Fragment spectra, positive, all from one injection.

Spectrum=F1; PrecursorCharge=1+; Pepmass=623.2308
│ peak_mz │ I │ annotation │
│ 185.0426 │ 1 │  │
│ 205.0471 │ 6 │ C9H10NaO4+ │
│ 233.0781 │ 1 │  │
│ 234.0863 │ 10 │ C11H15NaO4+• │
│ 235.0948 │ 1 │  │
│ 249.0734 │ 3 │ C11H14NaO5+ │
│ 367.1015 │ 1 │  │
│ 381.1153 │ 12 │ C16H22NaO9+ │
│ 393.1165 │ 2 │  │
│ 395.1310 │ 9 │ C17H24NaO9+ │
│ 411.1267 │ 2 │ C17H24NaO10+ │
│ 461.1784 │ 28 │ C22H30NaO9+ │
│ 593.2247 │ 2 │  │
│ 623.2310 │ 100 │ C28H40NaO14+ (precursor) │
//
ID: Likely formula C28H40O14 ([M+Na]+, ion C28H40NaO14+). Likely class: Lignan glycosides. Observed at 4.2 min.
Structure candidates for C28H40O14 [M+Na]+, most likely first: COc1cc(CCCO)cc(OC)c1OC(CO)C(O)c1cc(OC)c(OC2OC(CO)C(O)C(O)C2O)c(OC)c1 (in silico): 0.16; none of these: 0.84

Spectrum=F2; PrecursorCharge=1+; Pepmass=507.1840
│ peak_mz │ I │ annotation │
│ 81.8814 │ 2 │  │
│ 82.9464 │ 1 │  │
│ 205.0471 │ 19 │ C9H10NaO4+ │
│ 206.0551 │ 4 │ C9H11NaO4+• │
│ 249.1125 │ 2 │ C14H17O4+ │
│ 266.7226 │ 1 │  │
│ 291.0536 │ 2 │  │
│ 293.0995 │ 15 │ C13H18NaO6+ │
│ 300.0723 │ 2 │  │
│ 307.1142 │ 10 │ C14H20NaO6+ │
│ 309.1115 │ 2 │ C17H18NaO4+ │
│ 339.0530 │ 3 │  │
│ 477.1708 │ 3 │  │
│ 507.1830 │ 100 │ C23H32NaO11+ (precursor) │
//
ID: Likely formula C23H32O11 ([M+Na]+, ion C23H32NaO11+). Observed at 4.2 min.

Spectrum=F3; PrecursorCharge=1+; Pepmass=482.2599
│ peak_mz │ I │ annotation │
│ 73.0291 │ 8 │  │
│ 85.0290 │ 13 │ C4H5O2+ │
│ 97.0288 │ 12 │ C5H5O2+ │
│ 107.0858 │ 6 │ C8H11+ │
│ 115.0393 │ 11 │ C5H7O3+ │
│ 127.0393 │ 9 │ C6H7O3+ │
│ 133.0495 │ 18 │ C5H9O4+ │
│ 135.1168 │ 31 │ C10H15+ │
│ 145.0495 │ 15 │ C6H9O4+ │
│ 153.1273 │ 100 │ C10H17O+ │
│ 163.0601 │ 8 │ C6H11O5+ │
│ 171.1379 │ 33 │ C10H19O2+ │
│ 241.0703 │ 5 │ C11H13O6+ │
│ 259.0804 │ 8 │ C11H15O7+ │
//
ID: Level 3: related to the [M+NH4]+ ion of a known compound, CC(O)C=CC1C(C)CC(OC2OC(COC3OCC(O)(CO)C3O)C(O)C(O)C2O)CC1(C)C, with -C3H6 (-42.0470 Da). 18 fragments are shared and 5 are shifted. Likely C21H36O11, observed as [M+NH4]+. The scaffold is a hypothesis. Observed at 4.3 min.

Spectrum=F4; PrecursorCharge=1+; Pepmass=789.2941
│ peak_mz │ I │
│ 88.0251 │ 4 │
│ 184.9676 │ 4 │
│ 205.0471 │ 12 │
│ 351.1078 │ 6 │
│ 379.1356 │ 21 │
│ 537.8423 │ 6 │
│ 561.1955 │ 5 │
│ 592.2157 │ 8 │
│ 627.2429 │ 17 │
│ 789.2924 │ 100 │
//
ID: Unknown. Observed at 4.3 min.

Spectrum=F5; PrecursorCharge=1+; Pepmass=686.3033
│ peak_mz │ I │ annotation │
│ 85.0290 │ 12 │ C4H5O2+ │
│ 129.0545 │ 8 │ C6H9O3+ │
│ 137.0596 │ 11 │ C8H9O2+ │
│ 151.0754 │ 16 │ C9H11O2+ │
│ 163.0752 │ 10 │ C10H11O2+ │
│ 166.0864 │ 5 │ C9H12NO2+ │
│ 177.0908 │ 11 │ C11H13O2+ │
│ 189.0911 │ 7 │ C12H13O2+ │
│ 221.1170 │ 6 │ C13H17O3+ │
│ 287.1279 │ 28 │ C17H19O4+ │
│ 313.1433 │ 25 │ C19H21O4+ │
│ 331.1537 │ 100 │ C19H23O5+ │
│ 343.1551 │ 11 │ C20H23O5+ │
│ 367.1532 │ 7 │ C22H23O5+ │
//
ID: Likely formula C32H44O15 ([M+NH4]+, ion C32H48NO15+). Likely class: 2-arylbenzofuran flavonoids. Observed at 4.3 min.
Structure candidates for C32H44O15 [M+NH4]+, most likely first: COc1cc(C2Oc3c(OC)cc(CCCO)cc3C2COC2OC(COC3OC(C)C(O)C(O)C3O)C(O)C(O)C2O)ccc1O: 0.11; COc1cc(C2Oc3c(OC)cc(CCCOC4OC(CO)C(O)C(O)C4O)cc3C2COC2OC(C)C(O)C(O)C2O)ccc1O: 0.05; COc1cc(C2Oc3c(OC)cc(CCCO)cc3C2COC2OC(CO)C(O)C(O)C2O)ccc1OC1OC(C)C(O)C(O)C1O (in silico): 0.05; none of these: 0.79

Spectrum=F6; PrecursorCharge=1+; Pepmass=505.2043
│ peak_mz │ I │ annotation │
│ 97.0290 │ 1 │ C5H5O2+ │
│ 115.0392 │ 3 │ C5H7O3+ │
│ 119.0858 │ 3 │ C9H11+ │
│ 133.0495 │ 2 │ C5H9O4+ │
│ 133.1012 │ 3 │ C10H13+ │
│ 175.1481 │ 20 │ C13H19+ │
│ 193.1585 │ 2 │ C13H21O+ │
│ 205.0471 │ 20 │ C9H10NaO4+ │
│ 211.1690 │ 2 │ C13H23O2+ │
│ 217.0833 │ 1 │ C11H14NaO3+ │
│ 293.0995 │ 3 │ C13H18NaO6+ │
│ 307.1154 │ 2 │ C14H20NaO6+ │
│ 430.1594 │ 3 │ C21H27NaO8+• │
│ 505.2042 │ 100 │ C24H34NaO10+ (precursor) │
//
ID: Likely formula C24H34O10 ([M+Na]+, ion C24H34NaO10+). Observed at 4.3 min.
Structure candidates for C24H34O10 [M+Na]+, most likely first: COc1cc(C(O)C(CO)Oc2c(OC)cc(CCCO)cc2OC)ccc1OC(CO)CO: 0.07; COc1cc(CCCO)cc(OC(CO)C(O)c2cc(OC)c(OC(CO)CO)c(OC)c2)c1: 0.03; none of these: 0.90

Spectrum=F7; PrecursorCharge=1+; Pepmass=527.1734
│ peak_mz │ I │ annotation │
│ 61.0732 │ 1 │  │
│ 107.0859 │ 1 │  │
│ 114.0572 │ 1 │  │
│ 155.0322 │ 1 │  │
│ 185.0412 │ 1 │  │
│ 232.0708 │ 1 │  │
│ 233.0784 │ 11 │ C11H14NaO4+ │
│ 299.0742 │ 2 │  │
│ 306.0254 │ 1 │  │
│ 317.0842 │ 85 │ C11H18NaO9+ │
│ 335.0939 │ 3 │  │
│ 527.1732 │ 100 │ C22H32NaO13+ (precursor) │
//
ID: Likely formula C22H32O13 ([M+Na]+, ion C22H32NaO13+). Likely class: Organooxygen compounds. Observed at 4.4 min.
Structure candidates for C22H32O13 [M+Na]+, most likely first: CCC(=O)c1cc(OC)c(OC2OC(COC3OCC(O)(CO)C3O)C(O)C(O)C2O)c(OC)c1 (in silico): 0.15; COc1cc(C=CCO)cc(OC)c1OC1OC(COC2OCC(O)(CO)C2O)C(O)C(O)C1O: 0.04; CCC(=O)c1cc(OC)c(OC2OC(COC3(O)COCC3(O)CO)C(O)C(O)C2O)c(OC)c1 (in silico): 0.03; none of these: 0.78

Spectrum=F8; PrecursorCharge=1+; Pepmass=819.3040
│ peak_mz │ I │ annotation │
│ 205.0470 │ 25 │ C9H10NaO4+ │
│ 233.0780 │ 5 │ C11H14NaO4+ │
│ 234.0851 │ 6 │  │
│ 247.0942 │ 7 │ C12H16NaO4+ │
│ 322.9362 │ 4 │ C4H3O17+ │
│ 351.1050 │ 11 │ C15H20NaO8+ │
│ 429.1506 │ 5 │  │
│ 577.1918 │ 5 │  │
│ 591.2038 │ 16 │ C27H36NaO13+ │
│ 657.2535 │ 10 │ C32H42NaO13+ │
│ 819.3045 │ 100 │ C38H52NaO18+ (precursor) │
//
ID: Likely formula C38H52O18 ([M+Na]+, ion C38H52NaO18+). Likely class: Lignan glycosides. Observed at 4.5 min.
Structure candidates for C38H52O18 [M+Na]+, most likely first: COc1cc(C(O)C(CO)Oc2c(OC)cc(C(O)C(CO)Oc3c(OC)cc(CCCO)cc3OC)cc2OC)ccc1OC1OC(CO)C(O)C(O)C1O (in silico): 0.12; none of these: 0.88

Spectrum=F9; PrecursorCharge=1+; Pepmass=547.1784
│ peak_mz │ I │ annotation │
│ 155.0314 │ 10 │ C5H8NaO4+ │
│ 189.0522 │ 22 │ C9H10NaO3+ │
│ 190.0598 │ 15 │ C9H11NaO3+• │
│ 192.1456 │ 4 │  │
│ 207.1382 │ 3 │  │
│ 231.0632 │ 4 │  │
│ 248.0655 │ 7 │  │
│ 322.1022 │ 35 │ C14H19NaO7+• │
│ 323.1095 │ 6 │ C14H20NaO7+ │
│ 385.1245 │ 16 │ C19H22NaO7+ │
│ 397.1254 │ 7 │ C20H22NaO7+ │
│ 415.1363 │ 100 │ C20H24NaO8+ │
│ 415.1924 │ 4 │  │
│ 517.1701 │ 12 │ C24H30NaO11+ (CH2O lost) │
//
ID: Likely formula C25H32O12 ([M+Na]+, ion C25H32NaO12+). Observed at 4.5 min.

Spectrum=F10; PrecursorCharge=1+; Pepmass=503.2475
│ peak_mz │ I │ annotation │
│ 95.0859 │ 2 │  │
│ 107.0857 │ 2 │  │
│ 109.1015 │ 3 │  │
│ 121.1014 │ 2 │  │
│ 133.1012 │ 3 │  │
│ 135.0803 │ 1 │  │
│ 147.1169 │ 3 │  │
│ 149.1324 │ 2 │  │
│ 151.1118 │ 9 │ C10H15O+ │
│ 163.1478 │ 5 │ C12H19+ │
│ 173.1323 │ 3 │  │
│ 191.1429 │ 44 │ C13H19O+ │
│ 209.1534 │ 100 │ C13H21O2+ │
│ 371.2069 │ 2 │  │
//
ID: The ion is C24H39O11+. Likely class: Fatty Acyls. Observed at 4.5 min.

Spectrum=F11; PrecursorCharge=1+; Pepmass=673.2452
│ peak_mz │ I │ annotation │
│ 177.0907 │ 4 │ C11H13O2+ │
│ 205.0470 │ 42 │ C9H10NaO4+ │
│ 249.0737 │ 4 │ C11H14NaO5+ │
│ 250.0804 │ 6 │ C11H15NaO5+• │
│ 263.0886 │ 5 │ C12H16NaO5+ │
│ 327.7672 │ 3 │  │
│ 332.1603 │ 3 │  │
│ 415.1354 │ 18 │ C20H24NaO8+ │
│ 429.1531 │ 14 │  │
│ 443.4762 │ 2 │  │
│ 445.1448 │ 3 │  │
│ 476.1661 │ 7 │  │
│ 507.3859 │ 2 │  │
│ 673.2462 │ 100 │ C32H42NaO14+ (precursor) │
//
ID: Likely formula C32H42O14 ([M+Na]+, ion C32H42NaO14+). Observed at 4.6 min.
Structure candidates for C32H42O14 [M+Na]+, most likely first: COc1cc(C(O)C(CO)Oc2c(OC)cc(C(O)C(CO)Oc3c(OC)cc(CC(O)CO)cc3OC)cc2OC)ccc1O: 0.34; COc1cc(C(O)C(CO)Oc2c(OC)cc(C(O)C(CO)Oc3c(OC)cc(C(C)O)cc3OC)cc2OC)cc(OC)c1O (in silico): 0.05; none of these: 0.61

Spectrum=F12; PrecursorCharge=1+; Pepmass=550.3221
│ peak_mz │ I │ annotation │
│ 95.0860 │ 2 │  │
│ 109.1017 │ 9 │ C8H13+ │
│ 119.0858 │ 11 │ C9H11+ │
│ 121.1015 │ 2 │  │
│ 135.1167 │ 24 │ C10H15+ │
│ 137.0960 │ 2 │  │
│ 149.1325 │ 2 │  │
│ 175.1483 │ 17 │ C13H19+ │
│ 193.1588 │ 53 │ C13H21O+ │
│ 211.1692 │ 100 │ C13H23O2+ │
│ 373.2219 │ 5 │ C19H33O7+ │
//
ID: Likely formula C26H44O11 ([M+NH4]+, ion C26H48NO11+). Likely class: Fatty Acyls. Observed at 4.6 min.

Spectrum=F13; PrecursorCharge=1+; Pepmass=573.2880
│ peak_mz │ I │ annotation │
│ 263.1978 │ 3 │ C15H28NaO2+ │
│ 333.0791 │ 48 │ C11H18NaO10+ │
│ 335.0946 │ 18 │ C11H20NaO10+ │
│ 573.2878 │ 100 │ C26H46NaO12+ (precursor) │
//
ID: Likely formula C26H46O12 ([M+Na]+, ion C26H46NaO12+). Observed at 4.7 min.

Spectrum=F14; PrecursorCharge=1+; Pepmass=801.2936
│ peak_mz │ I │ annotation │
│ 64.9281 │ 3 │  │
│ 110.0467 │ 3 │  │
│ 205.0474 │ 15 │ C9H10NaO4+ │
│ 381.1152 │ 8 │ C16H22NaO9+ │
│ 393.0636 │ 3 │ C12H18NaO13+ │
│ 395.1285 │ 5 │ C26H19O4+ │
│ 397.2487 │ 4 │ C27H34NaO+ │
│ 412.1497 │ 8 │ C21H25NaO7+• │
│ 425.1573 │ 10 │ C22H26NaO7+ │
│ 445.4504 │ 3 │  │
│ 517.1713 │ 4 │ C26H29O11+ │
│ 639.2420 │ 69 │ C32H40NaO12+ │
│ 775.0508 │ 3 │  │
│ 801.2930 │ 100 │ C38H50NaO17+ (precursor) │
//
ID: Likely formula C38H50O17 ([M+Na]+, ion C38H50NaO17+). Likely class: 2-arylbenzofuran flavonoids. Observed at 4.7 min.
Structure candidates for C38H50O17 [M+Na]+, most likely first: COc1cc(C2Oc3c(OC)cc(CCCO)cc3C2CO)cc(OC)c1OC(CO)C(O)c1cc(OC)c(OC2OC(CO)C(O)C(O)C2O)c(OC)c1 (in silico): 0.14; none of these: 0.86

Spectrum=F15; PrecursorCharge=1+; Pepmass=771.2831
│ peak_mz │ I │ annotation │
│ 175.0364 │ 3 │ C8H8NaO3+ │
│ 219.0625 │ 4 │ C10H12NaO4+ │
│ 348.2202 │ 2 │  │
│ 351.1062 │ 10 │  │
│ 363.1064 │ 3 │  │
│ 365.1203 │ 5 │ C16H22NaO8+ │
│ 381.1142 │ 4 │  │
│ 393.1874 │ 2 │  │
│ 412.1498 │ 18 │ C21H25NaO7+• │
│ 425.1605 │ 2 │ C24H25O7+ │
│ 579.2245 │ 2 │  │
│ 590.6860 │ 2 │  │
│ 609.2294 │ 35 │ C31H38NaO11+ │
│ 771.2825 │ 100 │ C37H48NaO16+ (precursor) │
//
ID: Likely formula C37H48O16 ([M+Na]+, ion C37H48NaO16+). Observed at 4.7 min.
Structure candidates for C37H48O16 [M+Na]+, most likely first: COc1cc(C(O)C(CO)Oc2c(OC)cc(C3Oc4c(OC)cc(CCCO)cc4C3CO)cc2OC)ccc1OC1OC(CO)C(O)C(O)C1O (in silico): 0.13; COc1cc(CC2COC(c3cc(OC)c(OC(CO)C(O)c4ccc(OC5OC(CO)C(O)C(O)C5O)c(OC)c4)c(OC)c3)C2CO)ccc1O (in silico): 0.07; none of these: 0.80

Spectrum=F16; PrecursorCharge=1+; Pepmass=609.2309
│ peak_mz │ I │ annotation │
│ 71.0497 │ 1 │  │
│ 176.0445 │ 4 │  │
│ 204.0751 │ 2 │  │
│ 277.1046 │ 12 │ C13H18NaO5+ │
│ 301.0355 │ 1 │  │
│ 301.0704 │ 38 │ C16H13O6+ │
│ 324.0965 │ 13 │ C17H17NaO5+• │
│ 355.1150 │ 100 │ C18H20NaO6+ │
│ 373.1254 │ 1 │  │
│ 396.1417 │ 1 │  │
│ 463.1236 │ 7 │  │
│ 579.2189 │ 1 │  │
│ 609.2303 │ 27 │ C31H38NaO11+ (precursor) │
//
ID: Likely formula C31H38O11 ([M+Na]+, ion C31H38NaO11+). Observed at 4.7 min.

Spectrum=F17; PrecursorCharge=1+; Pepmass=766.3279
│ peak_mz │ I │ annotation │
│ 137.0594 │ 3 │  │
│ 153.0546 │ 6 │ C8H9O3+ │
│ 189.0908 │ 2 │  │
│ 219.1016 │ 5 │ C13H15O3+ │
│ 299.1294 │ 2 │  │
│ 327.1223 │ 18 │ C19H19O5+ │
│ 329.1389 │ 9 │ C19H21O5+ │
│ 339.1224 │ 3 │  │
│ 341.1386 │ 4 │ C20H21O5+ │
│ 357.1325 │ 4 │  │
│ 359.1486 │ 100 │ C20H23O6+ │
│ 361.1614 │ 2 │  │
│ 371.1488 │ 16 │ C21H23O6+ │
│ 389.1581 │ 7 │ C21H25O7+ │
//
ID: Likely formula C37H48O16 ([M+NH4]+, ion C37H52NO16+). Likely class: 2-arylbenzofuran flavonoids. Observed at 4.7 min.

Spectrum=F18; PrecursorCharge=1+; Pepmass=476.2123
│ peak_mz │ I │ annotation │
│ 61.0292 │ 12 │ C2H5O2+ │
│ 69.0342 │ 16 │ C4H5O+ │
│ 73.0290 │ 82 │ C3H5O2+ │
│ 85.0289 │ 85 │ C4H5O2+ │
│ 97.0288 │ 61 │ C5H5O2+ │
│ 103.0393 │ 22 │ C4H7O3+ │
│ 115.0392 │ 53 │ C5H7O3+ │
│ 127.0391 │ 71 │ C6H7O3+ │
│ 133.0496 │ 74 │ C5H9O4+ │
│ 145.0495 │ 100 │ C6H9O4+ │
│ 163.0600 │ 27 │ C6H11O5+ │
│ 165.0909 │ 73 │ C10H13O2+ │
│ 241.0703 │ 12 │ C11H13O6+ │
│ 259.0819 │ 8 │ C11H15O7+ │
//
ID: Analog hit: Phenylethyl primeveroside | OC1COC(OCC2OC(OCCc3ccccc3)C(O)C(O)C2O)C(O)C1O | [M+NH4]+ | delta +42.0106 | +C2H2O. (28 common, 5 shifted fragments) That gives C21H30O11 ([M+NH4]+). Treat the relationship as a lead only. Observed at 4.7 min.

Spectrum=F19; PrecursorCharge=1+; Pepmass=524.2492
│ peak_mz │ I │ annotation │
│ 71.0498 │ 10 │ C4H7O+ │
│ 85.0290 │ 21 │ C4H5O2+ │
│ 129.0547 │ 15 │ C6H9O3+ │
│ 137.0596 │ 16 │ C8H9O2+ │
│ 151.0753 │ 31 │ C9H11O2+ │
│ 163.0754 │ 8 │ C10H11O2+ │
│ 164.0918 │ 8 │ C6H14NO4+ │
│ 177.0911 │ 9 │ C11H13O2+ │
│ 189.0910 │ 12 │  │
│ 285.1118 │ 6 │  │
│ 287.1275 │ 43 │ C17H19O4+ │
│ 313.1434 │ 39 │ C19H21O4+ │
│ 331.1538 │ 100 │ C19H23O5+ │
│ 343.1532 │ 5 │ C20H23O5+ │
//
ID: Level 3: C26H34O10 | [M+NH4]+ | Icariside E4 or isomer | COc1cc(C2Oc3c(OC)cc(CCCO)cc3C2CO)ccc1OC1OC(C)C(O)C(O)C1O. Compound class: 2-arylbenzofuran flavonoids. Observed at 4.8 min.

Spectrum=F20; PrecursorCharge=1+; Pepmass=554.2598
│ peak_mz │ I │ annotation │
│ 71.0499 │ 30 │ C4H7O+ │
│ 85.0290 │ 55 │ C4H5O2+ │
│ 129.0547 │ 50 │ C6H9O3+ │
│ 146.0811 │ 24 │  │
│ 147.0653 │ 23 │ C6H11O4+ │
│ 164.0918 │ 60 │ C6H14NO4+ │
│ 167.0702 │ 30 │ C9H11O3+ │
│ 177.0909 │ 31 │ C11H13O2+ │
│ 181.0858 │ 18 │ C10H13O3+ │
│ 189.0908 │ 16 │ C12H13O2+ │
│ 193.0861 │ 23 │ C11H13O3+ │
│ 343.1539 │ 19 │ C20H23O5+ │
│ 361.1644 │ 100 │ C20H25O6+ │
│ 554.2629 │ 18 │ C27H40NO11+ (precursor) │
//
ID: The ion is C27H40NO11+. Likely class: 2-arylbenzofuran flavonoids. Observed at 4.8 min.

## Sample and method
Organism: Ulmus rubra
MS platform: Orbitrap Fusion
Setting: botanical garden, adult live plants
Material: stem
Title: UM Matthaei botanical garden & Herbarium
